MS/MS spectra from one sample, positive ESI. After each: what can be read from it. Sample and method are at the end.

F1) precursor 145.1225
major (10-100%): 55.0552 [C4H7+]; 57.0345 [C3H5O+]; 57.0709 [C4H9+]; 59.0501 [C3H7O+]; 67.0552 [C5H7+]; 69.0345 [C4H5O+]; 69.0708 [C5H9+]; 71.0500 [C4H7O+]; 73.0656 [C4H9O+]; 81.0707 [C6H9+]; 83.0500 [C5H7O+]; 83.0862 [C6H11+]; 85.0292; 85.0657 [C5H9O+]; 87.0449 [C4H7O2+]; 89.0605; 99.0447; 99.0811 [C6H11O+]; 103.0759 [C5H11O2+]; 109.0654; 109.1017 [C8H13+]; 118.0657; 121.9667; 122.0202; 126.9730; 127.0759; 127.1122 [C8H15O+]; 145.1229 [precursor]
Best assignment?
Ion C8H17O2+, likely [M+H]+ of C8H16O2; structure open. (p = 1.00). Observed at 696 s.
Chance of each structure for C8H16O2 [M+H]+: Valproic acid, CCCC(CCC)C(=O)O (0.16); 2-ethylidenehexane-1,1-diol, CC=C(CCCC)C(O)O (0.06); 5-methylhept-2-ene-1,4-diol, CCC(C)C(O)C=CCO (0.05); oct-2-ene-1,4-diol, CCCCC(O)C=CCO (0.03); none of these (0.70)

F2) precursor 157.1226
major (10-100%): 55.0552 [C4H7+]; 57.0709 [C4H9+]; 67.0552 [C5H7+]; 69.0708 [C5H9+]; 71.0500 [C4H7O+]; 79.0551 [C6H7+]; 81.0707 [C6H9+]; 83.0499 [C5H7O+]; 83.0863 [C6H11+]; 85.0291 [C4H5O2+]; 93.0705 [C7H9+]; 95.0863 [C7H11+]; 97.0655 [C6H9O+]; 97.1018 [C7H13+]; 99.0447 [C5H7O2+]; 99.0810 [C6H11O+]; 111.0810 [C7H11O+]; 111.1174 [C8H15+]; 121.1017 [C9H13+]; 139.0757; 139.1121 [C9H15O+]; 157.1227 [precursor]
minor (0-10%): 57.0345 [C3H5O+]; 69.0345 [C4H5O+]; 97.0290; 111.0450; 129.0703; 129.0913 [C7H13O2+]
Which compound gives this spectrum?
Ion C9H17O2+, likely [M+H]+ of C9H16O2; structure open. (p = 0.96). Observed at 696 s.

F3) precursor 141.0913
major (10-100%): 57.0345 [C3H5O+]; 67.0551 [C5H7+]; 71.0500 [C4H7O+]; 81.0707 [C6H9+]; 95.0499 [C6H7O+]; 95.0862 [C7H11+]; 97.0654 [C6H9O+]; 99.0811 [C6H11O+]; 113.0966 [C7H13O+]; 123.0809 [C8H11O+]; 123.1173; 141.0914 [precursor]
minor (0-10%): 55.0552 [C4H7+]; 57.0709 [C4H9+]; 59.0502; 69.0707 [C5H9+]; 71.0863 [C5H11+]; 79.0550 [C6H7+]; 81.0343 [C5H5O+]; 83.0499 [C5H7O+]; 83.0863 [C6H11+]; 85.0291 [C4H5O2+]; 85.0655 [C5H9O+]; 93.0707 [C7H9+]; 99.0447 [C5H7O2+]; 99.0557; 113.0599; 126.9722
What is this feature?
The ion is C8H13O2+. (p = 1.00). Observed at 695 s.

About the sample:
Source given for the study: C57BL/6
Instrument: Q-Exactive
Study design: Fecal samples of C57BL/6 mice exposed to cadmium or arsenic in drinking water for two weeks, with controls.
Preparation in this study: Fecal samples; nanoLC (EASY nLC-1000) with C18 pre-column and 15 cm self-packed column, 0.1% formic acid/80% acetonitrile gradient; Q-Exactive, data-dependent Top 10, HCD NCE 30.
This injection: method: nanoLC Q-Exactive positive DDA
Project: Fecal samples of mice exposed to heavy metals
